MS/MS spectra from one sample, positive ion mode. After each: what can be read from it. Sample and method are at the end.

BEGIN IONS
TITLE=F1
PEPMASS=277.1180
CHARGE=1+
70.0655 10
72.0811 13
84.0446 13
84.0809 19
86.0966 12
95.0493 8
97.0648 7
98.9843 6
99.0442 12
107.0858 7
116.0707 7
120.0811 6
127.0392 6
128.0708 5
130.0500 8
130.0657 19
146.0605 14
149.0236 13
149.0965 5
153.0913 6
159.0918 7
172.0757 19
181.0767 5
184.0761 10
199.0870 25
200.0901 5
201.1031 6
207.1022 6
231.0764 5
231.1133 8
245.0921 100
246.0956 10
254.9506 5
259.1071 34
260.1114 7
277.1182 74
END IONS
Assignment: Ion C14H17N2O4+, likely [M+H]+ of C14H16N2O4; structure open. Confidence 0.87. Observed at 1.3 min.
Peak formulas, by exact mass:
  m/z 277.1182 precursor
  m/z 259.1071 C14H15N2O3+ (H2O lost)
  m/z 245.0921 C13H13N2O3+ (CH4O lost)
  m/z 231.1133 C13H15N2O2+ (CH2O2 lost)
  m/z 231.0764 C12H11N2O3+ (C2H6O lost)
  m/z 207.1022 C12H15O3+ (C2H2N2O lost)
  m/z 201.1031 C12H13N2O+ (C2H4O3 lost)
  m/z 199.0870 C12H11N2O+ (C2H6O3 lost)
  m/z 184.0761 C12H10NO+ (C2H7NO3 lost)
  m/z 181.0767 C12H9N2+ (C2H8O4 lost)
  m/z 172.0757 C11H10NO+
  m/z 159.0918 C10H11N2+
  m/z 153.0913 C9H13O2+
  m/z 149.0965 C10H13O+
  m/z 149.0236 C8H5O3+
  m/z 146.0605 C9H8NO+
  m/z 130.0657 C9H8N+
  m/z 130.0500 C5H8NO3+
  m/z 128.0708 C6H10NO2+
  m/z 127.0392 C6H7O3+
  m/z 120.0811 C8H10N+
  m/z 116.0707 C5H10NO2+
  m/z 107.0858 C8H11+
  m/z 99.0442 C5H7O2+
  m/z 97.0648 C6H9O+
  m/z 95.0493 C6H7O+
  m/z 86.0966 C5H12N+
  m/z 84.0809 C5H10N+
  m/z 84.0446 C4H6NO+
  m/z 72.0811 C4H10N+
  m/z 70.0655 C4H8N+

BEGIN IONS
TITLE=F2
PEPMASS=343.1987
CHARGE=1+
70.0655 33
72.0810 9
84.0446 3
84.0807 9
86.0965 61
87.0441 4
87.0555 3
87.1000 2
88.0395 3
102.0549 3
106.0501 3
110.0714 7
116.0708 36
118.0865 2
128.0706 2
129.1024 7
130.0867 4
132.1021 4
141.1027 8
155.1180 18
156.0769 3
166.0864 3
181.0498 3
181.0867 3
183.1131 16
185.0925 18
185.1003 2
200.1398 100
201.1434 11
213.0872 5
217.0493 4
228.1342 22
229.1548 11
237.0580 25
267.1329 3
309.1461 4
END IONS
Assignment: Ion C15H27N4O5+, likely [M+H]+ of C15H26N4O5; structure open. Confidence 0.97. Observed at 1.3 min.
Peak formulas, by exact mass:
  m/z 229.1548 C11H21N2O3+
  m/z 228.1342 C10H18N3O3+
  m/z 213.0872 C9H13N2O4+
  m/z 200.1398 C9H18N3O2+
  m/z 185.0925 C8H13N2O3+
  m/z 183.1131 C9H15N2O2+
  m/z 155.1180 C8H15N2O+
  m/z 141.1027 C7H13N2O+
  m/z 132.1021 C6H14NO2+
  m/z 130.0867 C6H12NO2+
  m/z 129.1024 C6H13N2O+
  m/z 116.0708 C5H10NO2+
  m/z 110.0714 C5H8N3+
  m/z 87.0441 C4H7O2+
  m/z 86.0965 C5H12N+
  m/z 84.0807 C5H10N+
  m/z 72.0810 C4H10N+
  m/z 70.0655 C4H8N+
Chance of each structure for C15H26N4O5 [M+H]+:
  Asn-Ile-Pro, CCC(C)C(NC(=O)C(N)CC(N)=O)C(=O)N1CCCC1C(=O)O, p=0.11
  Asn-Leu-Pro, CC(C)CC(NC(=O)C(N)CC(N)=O)C(=O)N1CCCC1C(=O)O, p=0.06
  none of these, p=0.83

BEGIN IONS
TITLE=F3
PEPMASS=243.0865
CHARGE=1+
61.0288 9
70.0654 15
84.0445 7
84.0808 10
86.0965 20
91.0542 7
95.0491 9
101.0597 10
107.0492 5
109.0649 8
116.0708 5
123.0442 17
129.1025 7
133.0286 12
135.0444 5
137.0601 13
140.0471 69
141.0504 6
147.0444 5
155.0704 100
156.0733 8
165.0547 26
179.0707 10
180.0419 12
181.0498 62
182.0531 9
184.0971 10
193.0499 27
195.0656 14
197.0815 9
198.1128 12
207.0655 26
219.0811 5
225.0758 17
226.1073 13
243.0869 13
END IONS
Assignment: Level 4: C11H14O6 | [M+H]+. Observed at 1.3 min.
Peak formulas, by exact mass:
  m/z 243.0869 precursor
  m/z 225.0758 C11H13O5+ (H2O lost)
  m/z 207.0655 C11H11O4+ (2 H2O lost)
  m/z 197.0815 C10H13O4+ (CH2O2 lost)
  m/z 195.0656 C10H11O4+ (CH4O2 lost)
  m/z 193.0499 C10H9O4+ (CH6O2 lost)
  m/z 181.0498 C9H9O4+ (C2H6O2 lost)
  m/z 180.0419 C9H8O4+•
  m/z 179.0707 C10H11O3+ (CH2O2 + H2O lost)
  m/z 165.0547 C9H9O3+ (C2H6O3 lost)
  m/z 155.0704 C8H11O3+ (C3H4O3 lost)
  m/z 147.0444 C9H7O2+ (C2H8O4 lost)
  m/z 140.0471 C7H8O3+•
  m/z 137.0601 C8H9O2+
  m/z 135.0444 C8H7O2+
  m/z 133.0286 C8H5O2+
  m/z 123.0442 C7H7O2+
  m/z 109.0649 C7H9O+
  m/z 107.0492 C7H7O+
  m/z 101.0597 C5H9O2+
  m/z 95.0491 C6H7O+
  m/z 91.0542 C7H7+
  m/z 61.0288 C2H5O2+

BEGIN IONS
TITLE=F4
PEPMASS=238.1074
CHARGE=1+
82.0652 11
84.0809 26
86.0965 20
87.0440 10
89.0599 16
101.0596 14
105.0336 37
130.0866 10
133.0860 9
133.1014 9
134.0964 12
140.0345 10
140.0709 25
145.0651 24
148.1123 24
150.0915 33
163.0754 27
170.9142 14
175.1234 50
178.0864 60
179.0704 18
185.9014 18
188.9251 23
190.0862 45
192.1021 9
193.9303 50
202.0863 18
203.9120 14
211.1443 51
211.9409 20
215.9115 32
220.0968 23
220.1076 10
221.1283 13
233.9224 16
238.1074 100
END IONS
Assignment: Ion formula C12H16NO4+; adduct and structure open. Confidence 0.97. Observed at 1.3 min.
Peak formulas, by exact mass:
  m/z 238.1074 precursor
  m/z 220.0968 C12H14NO3+ (H2O lost)
  m/z 202.0863 C12H12NO2+ (2 H2O lost)
  m/z 192.1021 C11H14NO2+ (CH2O2 lost)
  m/z 190.0862 C11H12NO2+ (CH4O2 lost)
  m/z 179.0704 C10H11O3+ (C2H5NO lost)
  m/z 178.0864 C10H12NO2+ (C2H4O2 lost)
  m/z 163.0754 C10H11O2+ (C2H5NO2 lost)
  m/z 150.0915 C9H12NO+ (C3H4O3 lost)
  m/z 148.1123 C10H14N+ (C2H2O4 lost)
  m/z 145.0651 C10H9O+ (C2H7NO3 lost)
  m/z 140.0709 C7H10NO2+ (C5H6O2 lost)
  m/z 140.0345 C6H6NO3+ (C6H10O lost)
  m/z 134.0964 C9H12N+
  m/z 133.1014 C10H13+
  m/z 133.0860 C6H13O3+
  m/z 130.0866 C6H12NO2+
  m/z 105.0336 C7H5O+
  m/z 101.0596 C5H9O2+
  m/z 89.0599 C4H9O2+
  m/z 87.0440 C4H7O2+
  m/z 86.0965 C5H12N+
  m/z 84.0809 C5H10N+
  m/z 82.0652 C5H8N+

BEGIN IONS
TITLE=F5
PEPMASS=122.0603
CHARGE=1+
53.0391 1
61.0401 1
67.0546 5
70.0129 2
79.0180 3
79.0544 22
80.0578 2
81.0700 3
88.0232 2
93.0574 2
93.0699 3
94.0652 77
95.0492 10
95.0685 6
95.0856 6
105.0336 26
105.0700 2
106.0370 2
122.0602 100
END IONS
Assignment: Ion formula C7H8NO+; adduct and structure open. Confidence 1.00. Observed at 1.3 min.
Peak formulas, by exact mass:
  m/z 122.0602 precursor
  m/z 105.0336 C7H5O+ (NH3 lost)
  m/z 95.0492 C6H7O+ (HCN lost)
  m/z 94.0652 C6H8N+ (CO lost)
  m/z 79.0544 C6H7+ (HNCO lost)
  m/z 79.0180 C5H3O+ (C2H5N lost)
  m/z 67.0546 C5H7+ (C2HNO lost)

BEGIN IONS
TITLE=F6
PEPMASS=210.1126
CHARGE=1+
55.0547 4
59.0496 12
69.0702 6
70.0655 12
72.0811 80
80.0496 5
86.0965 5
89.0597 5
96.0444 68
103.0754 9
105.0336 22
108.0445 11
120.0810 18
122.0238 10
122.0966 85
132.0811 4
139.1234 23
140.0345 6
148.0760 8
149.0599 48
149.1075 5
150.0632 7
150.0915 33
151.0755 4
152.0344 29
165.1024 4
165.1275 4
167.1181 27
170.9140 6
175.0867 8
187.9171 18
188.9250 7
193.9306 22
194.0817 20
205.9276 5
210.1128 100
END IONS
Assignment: Ion formula C11H16NO3+; adduct and structure open. Confidence 0.92. Observed at 1.4 min.
Peak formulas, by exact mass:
  m/z 210.1128 precursor
  m/z 194.0817 C10H12NO3+ (CH4 lost)
  m/z 152.0344 C7H6NO3+ (C4H10 lost)
  m/z 151.0755 C9H11O2+ (C2H5NO lost)
  m/z 150.0915 C9H12NO+ (C2H4O2 lost)
  m/z 149.0599 C9H9O2+ (C2H7NO lost)
  m/z 148.0760 C9H10NO+ (C2H6O2 lost)
  m/z 140.0345 C6H6NO3+ (C5H10 lost)
  m/z 132.0811 C9H10N+ (C2H6O3 lost)
  m/z 122.0966 C8H12N+ (C3H4O3 lost)
  m/z 122.0238 C6H4NO2+ (C5H12O lost)
  m/z 120.0810 C8H10N+ (C3H6O3 lost)
  m/z 108.0445 C6H6NO+
  m/z 105.0336 C7H5O+
  m/z 103.0754 C5H11O2+
  m/z 96.0444 C5H6NO+
  m/z 86.0965 C5H12N+
  m/z 80.0496 C5H6N+
  m/z 72.0811 C4H10N+
  m/z 70.0655 C4H8N+
  m/z 69.0702 C5H9+
  m/z 59.0496 C3H7O+
  m/z 55.0547 C4H7+

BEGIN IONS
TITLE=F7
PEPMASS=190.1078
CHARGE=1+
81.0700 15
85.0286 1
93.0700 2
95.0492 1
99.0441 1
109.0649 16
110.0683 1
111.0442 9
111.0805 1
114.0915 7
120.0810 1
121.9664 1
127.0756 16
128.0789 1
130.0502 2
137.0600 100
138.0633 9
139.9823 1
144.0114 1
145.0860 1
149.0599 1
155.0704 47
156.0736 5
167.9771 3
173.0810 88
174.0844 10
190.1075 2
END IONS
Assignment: Ion C8H16NO4+, likely [M+NH4]+ of C8H12O4; structure open. Confidence 0.96. Observed at 1.4 min.
Peak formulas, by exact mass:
  m/z 190.1075 precursor
  m/z 173.0810 C8H13O4+ (NH3 lost)
  m/z 155.0704 C8H11O3+ (H2O + NH3 lost)
  m/z 137.0600 C8H9O2+ (2 H2O + NH3 lost)
  m/z 127.0756 C7H11O2+ (CH5NO2 lost)
  m/z 111.0442 C6H7O2+ (C2H9NO2 lost)
  m/z 109.0649 C7H9O+ (CH7NO3 lost)
  m/z 81.0700 C6H9+

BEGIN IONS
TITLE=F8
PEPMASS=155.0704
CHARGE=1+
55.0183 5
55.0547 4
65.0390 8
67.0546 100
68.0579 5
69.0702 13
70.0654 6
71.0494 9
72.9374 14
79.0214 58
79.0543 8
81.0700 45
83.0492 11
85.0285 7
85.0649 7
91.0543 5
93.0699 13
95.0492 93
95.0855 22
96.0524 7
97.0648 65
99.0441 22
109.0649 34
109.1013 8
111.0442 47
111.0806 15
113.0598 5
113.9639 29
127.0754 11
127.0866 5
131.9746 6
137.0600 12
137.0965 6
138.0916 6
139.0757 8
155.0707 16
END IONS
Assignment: Ion formula C8H11O3+; adduct and structure open. Confidence 1.00. Observed at 1.4 min.
Peak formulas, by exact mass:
  m/z 155.0707 precursor
  m/z 137.0600 C8H9O2+ (H2O lost)
  m/z 127.0754 C7H11O2+ (CO lost)
  m/z 113.0598 C6H9O2+ (C2H2O lost)
  m/z 111.0806 C7H11O+ (CO2 lost)
  m/z 111.0442 C6H7O2+ (C2H4O lost)
  m/z 109.0649 C7H9O+ (CH2O2 lost)
  m/z 99.0441 C5H7O2+ (C3H4O lost)
  m/z 97.0648 C6H9O+ (C2H2O2 lost)
  m/z 95.0492 C6H7O+ (C2H4O2 lost)
  m/z 93.0699 C7H9+ (CH2O3 lost)
  m/z 91.0543 C7H7+ (CH2O2 + H2O lost)
  m/z 85.0649 C5H9O+ (C3H2O2 lost)
  m/z 85.0285 C4H5O2+ (C4H6O lost)
  m/z 83.0492 C5H7O+ (C3H4O2 lost)
  m/z 81.0700 C6H9+ (C2H2O3 lost)
  m/z 79.0543 C6H7+ (C2H4O3 lost)
  m/z 71.0494 C4H7O+ (C4H4O2 lost)
  m/z 69.0702 C5H9+ (C3H2O3 lost)
  m/z 67.0546 C5H7+ (C3H4O3 lost)
  m/z 65.0390 C5H5+ (C3H6O3 lost)
  m/z 55.0547 C4H7+
  m/z 55.0183 C3H3O+

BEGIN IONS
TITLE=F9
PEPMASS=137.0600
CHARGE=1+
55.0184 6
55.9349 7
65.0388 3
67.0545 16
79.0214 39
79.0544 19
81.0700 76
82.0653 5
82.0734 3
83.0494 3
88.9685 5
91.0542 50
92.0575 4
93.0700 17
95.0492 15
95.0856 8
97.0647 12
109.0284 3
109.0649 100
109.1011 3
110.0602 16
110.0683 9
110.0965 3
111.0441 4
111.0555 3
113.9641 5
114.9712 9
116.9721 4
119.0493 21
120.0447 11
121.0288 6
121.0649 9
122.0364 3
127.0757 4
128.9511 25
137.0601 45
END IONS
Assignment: Ion formula C8H9O2+; adduct and structure open. Confidence 1.00. Observed at 1.4 min.
Peak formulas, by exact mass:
  m/z 137.0601 precursor
  m/z 121.0288 C7H5O2+ (CH4 lost)
  m/z 119.0493 C8H7O+ (H2O lost)
  m/z 111.0441 C6H7O2+ (C2H2 lost)
  m/z 109.0649 C7H9O+ (CO lost)
  m/z 95.0492 C6H7O+ (C2H2O lost)
  m/z 93.0700 C7H9+ (CO2 lost)
  m/z 91.0542 C7H7+ (CH2O2 lost)
  m/z 81.0700 C6H9+ (C2O2 lost)
  m/z 79.0544 C6H7+ (C2H2O2 lost)
  m/z 67.0545 C5H7+ (C3H2O2 lost)
  m/z 55.0184 C3H3O+ (C5H6O lost)

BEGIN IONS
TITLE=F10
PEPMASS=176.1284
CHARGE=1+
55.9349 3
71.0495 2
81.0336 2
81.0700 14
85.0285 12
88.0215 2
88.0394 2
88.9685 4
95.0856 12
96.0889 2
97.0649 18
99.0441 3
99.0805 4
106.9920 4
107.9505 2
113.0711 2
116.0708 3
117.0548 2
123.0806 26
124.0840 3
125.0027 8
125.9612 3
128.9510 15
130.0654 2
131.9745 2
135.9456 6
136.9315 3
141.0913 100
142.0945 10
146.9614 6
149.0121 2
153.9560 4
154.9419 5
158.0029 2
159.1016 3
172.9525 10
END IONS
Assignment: Ion C8H18NO3+, likely [M+NH4]+ of C8H14O3; structure open. Confidence 0.93. Observed at 1.4 min.
Peak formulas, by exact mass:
  m/z 141.0913 C8H13O2+ (H2O + NH3 lost)
  m/z 123.0806 C8H11O+ (2 H2O + NH3 lost)
  m/z 99.0805 C6H11O+ (C2H7NO2 lost)
  m/z 97.0649 C6H9O+ (C2H9NO2 lost)
  m/z 95.0856 C7H11+ (CH7NO3 lost)
  m/z 85.0285 C4H5O2+ (C4H13NO lost)
  m/z 81.0700 C6H9+ (C2H9NO3 lost)
Chance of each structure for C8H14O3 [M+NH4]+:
  5-ethyl-5-[(1R)-1-hydroxyethyl]oxolan-2-one, CCC1(C(C)O)CCC(=O)O1, p=0.05
  4-ethyl-5-oxohexanoic acid, CCC(CCC(=O)O)C(C)=O, p=0.05
  6-(1-hydroxyethyl)-5-methyloxan-2-one, CC(O)C1OC(=O)CCC1C, p=0.04
  none of these, p=0.86

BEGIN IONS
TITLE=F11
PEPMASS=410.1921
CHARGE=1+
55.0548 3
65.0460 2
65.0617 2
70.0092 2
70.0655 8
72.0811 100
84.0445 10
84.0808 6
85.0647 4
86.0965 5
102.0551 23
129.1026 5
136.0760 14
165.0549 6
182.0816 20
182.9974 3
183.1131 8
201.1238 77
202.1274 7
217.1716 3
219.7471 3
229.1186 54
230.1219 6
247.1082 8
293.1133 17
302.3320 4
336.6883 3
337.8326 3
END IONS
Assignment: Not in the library, but it fragments like Glu-Val-Phe (CC(C)C(N=C(O)C(N)CCC(=O)O)C(O)=NC(Cc1ccccc1)C(=O)O) offset by +15.9949 = +O. That gives C19H27N3O7 ([M+H]+). The scaffold is a hypothesis. Observed at 1.5 min.
Peak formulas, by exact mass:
  m/z 229.1186 C10H17N2O4+
  m/z 201.1238 C9H17N2O3+
  m/z 183.1131 C9H15N2O2+
  m/z 182.0816 C9H12NO3+
  m/z 165.0549 C9H9O3+
  m/z 136.0760 C8H10NO+
  m/z 129.1026 C6H13N2O+
  m/z 102.0551 C4H8NO2+
  m/z 86.0965 C5H12N+
  m/z 84.0808 C5H10N+
  m/z 84.0445 C4H6NO+
  m/z 72.0811 C4H10N+
  m/z 70.0655 C4H8N+
  m/z 55.0548 C4H7+

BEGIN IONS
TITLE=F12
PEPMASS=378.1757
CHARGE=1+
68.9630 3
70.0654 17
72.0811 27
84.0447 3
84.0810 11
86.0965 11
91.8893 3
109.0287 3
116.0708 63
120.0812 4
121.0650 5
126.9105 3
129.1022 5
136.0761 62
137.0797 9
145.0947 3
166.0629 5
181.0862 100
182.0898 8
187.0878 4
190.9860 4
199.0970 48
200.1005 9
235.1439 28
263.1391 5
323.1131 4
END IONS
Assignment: Ion formula C16H28NO9+; adduct and structure open. Confidence 0.99. Observed at 1.5 min.
Peak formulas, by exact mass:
  m/z 199.0970 C10H15O4+
  m/z 181.0862 C10H13O3+
  m/z 121.0650 C8H9O+

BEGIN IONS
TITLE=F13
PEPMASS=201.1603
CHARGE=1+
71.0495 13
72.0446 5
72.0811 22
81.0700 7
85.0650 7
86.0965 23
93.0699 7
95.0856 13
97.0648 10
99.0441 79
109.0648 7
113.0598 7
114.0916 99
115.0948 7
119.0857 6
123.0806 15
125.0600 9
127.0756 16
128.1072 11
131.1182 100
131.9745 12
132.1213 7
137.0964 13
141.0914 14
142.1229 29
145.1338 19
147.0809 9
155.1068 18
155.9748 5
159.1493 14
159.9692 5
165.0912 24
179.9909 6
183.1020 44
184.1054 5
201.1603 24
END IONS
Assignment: Ion C10H21N2O2+, likely [M+H]+ of C10H20N2O2; structure open. Confidence 0.95. Observed at 1.5 min.
Peak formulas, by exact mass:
  m/z 201.1603 precursor
  m/z 159.1493 C8H19N2O+ (C2H2O lost)
  m/z 155.1068 C9H15O2+ (CH6N2 lost)
  m/z 145.1338 C7H17N2O+ (C3H4O lost)
  m/z 142.1229 C8H16NO+ (C2H5NO lost)
  m/z 141.0914 C8H13O2+ (C2H8N2 lost)
  m/z 137.0964 C9H13O+ (CH8N2O lost)
  m/z 131.1182 C6H15N2O+ (C4H6O lost)
  m/z 128.1072 C7H14NO+ (C3H7NO lost)
  m/z 127.0756 C7H11O2+ (C3H10N2 lost)
  m/z 123.0806 C8H11O+ (C2H10N2O lost)
  m/z 119.0857 C9H11+ (CH10N2O2 lost)
  m/z 114.0916 C6H12NO+ (C4H9NO lost)
  m/z 113.0598 C6H9O2+ (C4H12N2 lost)
  m/z 109.0648 C7H9O+ (C3H12N2O lost)
  m/z 99.0441 C5H7O2+
  m/z 97.0648 C6H9O+
  m/z 95.0856 C7H11+
  m/z 93.0699 C7H9+
  m/z 86.0965 C5H12N+
  m/z 85.0650 C5H9O+
  m/z 81.0700 C6H9+
  m/z 72.0811 C4H10N+
  m/z 72.0446 C3H6NO+
  m/z 71.0495 C4H7O+
Chance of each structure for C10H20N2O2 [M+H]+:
  N-(4-acetamidobutyl)butanamide, CCCC(=O)NCCCCNC(C)=O (in silico), p=0.09
  CC(=O)NCCCCNC(=O)C(C)C (in silico), p=0.03
  none of these, p=0.88

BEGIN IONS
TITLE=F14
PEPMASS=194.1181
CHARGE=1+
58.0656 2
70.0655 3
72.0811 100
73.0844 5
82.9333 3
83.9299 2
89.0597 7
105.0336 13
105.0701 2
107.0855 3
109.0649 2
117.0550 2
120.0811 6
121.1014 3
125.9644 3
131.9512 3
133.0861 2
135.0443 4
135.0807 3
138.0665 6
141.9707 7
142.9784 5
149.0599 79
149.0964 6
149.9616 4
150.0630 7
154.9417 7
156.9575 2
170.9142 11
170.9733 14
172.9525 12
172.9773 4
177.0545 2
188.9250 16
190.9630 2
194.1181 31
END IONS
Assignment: Ion C11H16NO2+, likely [M+H]+ of C11H15NO2; structure open. Confidence 0.93. Observed at 1.6 min.
Peak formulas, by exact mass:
  m/z 194.1181 precursor
  m/z 149.0964 C10H13O+ (CH3NO lost)
  m/z 149.0599 C9H9O2+ (C2H7N lost)
  m/z 120.0811 C8H10N+ (C3H6O2 lost)
  m/z 105.0336 C7H5O+ (C4H11NO lost)
  m/z 72.0811 C4H10N+
Chance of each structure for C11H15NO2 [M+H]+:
  2-(Dimethylamino)ethyl benzoate, CN(C)CCOC(=O)c1ccccc1, p=0.40
  none of these, p=0.60

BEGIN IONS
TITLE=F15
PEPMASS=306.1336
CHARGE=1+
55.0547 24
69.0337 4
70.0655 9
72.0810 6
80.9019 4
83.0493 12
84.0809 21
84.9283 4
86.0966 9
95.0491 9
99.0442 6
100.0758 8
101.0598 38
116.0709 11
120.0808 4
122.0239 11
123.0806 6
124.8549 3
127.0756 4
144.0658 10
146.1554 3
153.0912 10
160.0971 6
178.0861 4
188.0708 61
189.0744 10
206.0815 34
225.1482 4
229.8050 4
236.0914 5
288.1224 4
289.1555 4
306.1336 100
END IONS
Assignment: Ion formula probably C16H20NO5+. Confidence 0.70. Observed at 1.6 min.
Peak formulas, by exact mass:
  m/z 306.1336 precursor
  m/z 288.1224 C16H18NO4+ (H2O lost)
  m/z 236.0914 C12H14NO4+ (C4H6O lost)
  m/z 206.0815 C11H12NO3+
  m/z 188.0708 C11H10NO2+
  m/z 178.0861 C10H12NO2+
  m/z 160.0971 C7H14NO3+
  m/z 153.0912 C9H13O2+
  m/z 144.0658 C6H10NO3+
  m/z 127.0756 C7H11O2+
  m/z 123.0806 C8H11O+
  m/z 122.0239 C6H4NO2+
  m/z 120.0808 C8H10N+
  m/z 116.0709 C5H10NO2+
  m/z 101.0598 C5H9O2+
  m/z 100.0758 C5H10NO+
  m/z 99.0442 C5H7O2+
  m/z 95.0491 C6H7O+
  m/z 86.0966 C5H12N+
  m/z 84.0809 C5H10N+
  m/z 83.0493 C5H7O+
  m/z 72.0810 C4H10N+
  m/z 70.0655 C4H8N+
  m/z 69.0337 C4H5O+
  m/z 55.0547 C4H7+

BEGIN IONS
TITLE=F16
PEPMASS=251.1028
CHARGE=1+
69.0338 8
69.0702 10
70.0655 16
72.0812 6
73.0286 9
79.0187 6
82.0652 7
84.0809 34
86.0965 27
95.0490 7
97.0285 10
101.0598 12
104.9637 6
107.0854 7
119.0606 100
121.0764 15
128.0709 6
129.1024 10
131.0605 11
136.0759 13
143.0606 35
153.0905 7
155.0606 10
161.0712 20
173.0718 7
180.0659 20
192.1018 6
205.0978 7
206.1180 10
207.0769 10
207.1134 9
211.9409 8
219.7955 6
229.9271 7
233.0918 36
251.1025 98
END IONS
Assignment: Ion C12H15N2O4+, likely [M+H]+ of C12H14N2O4; structure open. Confidence 0.95. Observed at 1.6 min.
Peak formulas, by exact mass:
  m/z 251.1025 precursor
  m/z 233.0918 C12H13N2O3+ (H2O lost)
  m/z 207.1134 C11H15N2O2+ (CO2 lost)
  m/z 207.0769 C10H11N2O3+ (C2H4O lost)
  m/z 205.0978 C11H13N2O2+ (CH2O2 lost)
  m/z 192.1018 C11H14NO2+ (CHNO2 lost)
  m/z 180.0659 C9H10NO3+ (C3H5NO lost)
  m/z 173.0718 C10H9N2O+ (C2H6O3 lost)
  m/z 161.0712 C9H9N2O+ (C3H6O3 lost)
  m/z 155.0606 C10H7N2+ (C2H8O4 lost)
  m/z 153.0905 C9H13O2+ (C3H2N2O2 lost)
  m/z 143.0606 C9H7N2+
  m/z 136.0759 C8H10NO+
  m/z 131.0605 C8H7N2+
  m/z 128.0709 C6H10NO2+
  m/z 121.0764 C7H9N2+
  m/z 119.0606 C7H7N2+
  m/z 107.0854 C8H11+
  m/z 101.0598 C5H9O2+
  m/z 97.0285 C5H5O2+
  m/z 95.0490 C6H7O+
  m/z 84.0809 C5H10N+
  m/z 82.0652 C5H8N+
  m/z 79.0187 C5H3O+
  m/z 73.0286 C3H5O2+
  m/z 72.0812 C4H10N+
  m/z 70.0655 C4H8N+
  m/z 69.0702 C5H9+
  m/z 69.0338 C4H5O+
Chance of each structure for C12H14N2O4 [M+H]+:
  2-(hydroxymethyl)-5-indazol-1-yloxolane-3,4-diol, OCC1OC(n2ncc3ccccc32)C(O)C1O, p=0.05
  5-(benzimidazol-1-yl)-2,3,4-trihydroxypentanal, O=CC(O)C(O)C(O)Cn1cnc2ccccc21, p=0.04
  2-(hydroxymethyl)-5-indazol-2-yloxolane-3,4-diol, OCC1OC(n2cc3ccccc3n2)C(O)C1O, p=0.03
  none of these, p=0.88

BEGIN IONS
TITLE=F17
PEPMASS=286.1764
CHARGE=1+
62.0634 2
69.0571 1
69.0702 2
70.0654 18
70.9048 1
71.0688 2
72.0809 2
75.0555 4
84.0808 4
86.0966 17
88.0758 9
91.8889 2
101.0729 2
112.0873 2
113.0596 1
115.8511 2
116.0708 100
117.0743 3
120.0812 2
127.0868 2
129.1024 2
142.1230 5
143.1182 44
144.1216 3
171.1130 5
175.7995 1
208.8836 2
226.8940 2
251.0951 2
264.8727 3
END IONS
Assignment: Level 3: related to the [M+H]+ ion of H-Ile-Pro-OH, CCC(C)C(N)C(=O)N1CCCC1C(=O)O, with +C2H3NO (+57.0215 Da). So [M+H]+ of C13H23N3O4. The formula is firmer than the structure. Observed at 1.6 min.
Peak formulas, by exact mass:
  m/z 143.1182 C7H15N2O+
  m/z 129.1024 C6H13N2O+
  m/z 127.0868 C6H11N2O+
  m/z 116.0708 C5H10NO2+
  m/z 86.0966 C5H12N+
  m/z 72.0809 C4H10N+
  m/z 70.0654 C4H8N+
  m/z 69.0702 C5H9+

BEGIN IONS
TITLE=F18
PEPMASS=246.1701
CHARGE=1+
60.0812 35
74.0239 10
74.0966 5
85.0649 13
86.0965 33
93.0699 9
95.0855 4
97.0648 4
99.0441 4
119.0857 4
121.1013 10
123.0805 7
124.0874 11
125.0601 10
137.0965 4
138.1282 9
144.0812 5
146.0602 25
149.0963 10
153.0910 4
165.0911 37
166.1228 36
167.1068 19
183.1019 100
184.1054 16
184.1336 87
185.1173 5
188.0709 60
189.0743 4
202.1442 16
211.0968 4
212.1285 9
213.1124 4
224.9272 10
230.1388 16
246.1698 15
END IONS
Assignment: Ion formula C12H24NO4+; adduct and structure open. Confidence 0.96. Observed at 1.6 min.
Peak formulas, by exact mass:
  m/z 246.1698 precursor
  m/z 230.1388 C11H20NO4+ (CH4 lost)
  m/z 212.1285 C11H18NO3+ (CH6O lost)
  m/z 202.1442 C10H20NO3+ (C2H4O lost)
  m/z 185.1173 C10H17O3+ (C2H7NO lost)
  m/z 184.1336 C10H18NO2+ (C2H6O2 lost)
  m/z 183.1019 C10H15O3+ (C2H9NO lost)
  m/z 167.1068 C10H15O2+ (C2H9NO2 lost)
  m/z 166.1228 C10H16NO+ (C2H8O3 lost)
  m/z 165.0911 C10H13O2+ (C2H11NO2 lost)
  m/z 149.0963 C10H13O+ (C2H11NO3 lost)
  m/z 144.0812 C10H10N+
  m/z 138.1282 C9H16N+
  m/z 137.0965 C9H13O+
  m/z 125.0601 C7H9O2+
  m/z 123.0805 C8H11O+
  m/z 121.1013 C9H13+
  m/z 99.0441 C5H7O2+
  m/z 95.0855 C7H11+
  m/z 93.0699 C7H9+
  m/z 86.0965 C5H12N+
  m/z 85.0649 C5H9O+
  m/z 74.0966 C4H12N+
  m/z 74.0239 C2H4NO2+
  m/z 60.0812 C3H10N+

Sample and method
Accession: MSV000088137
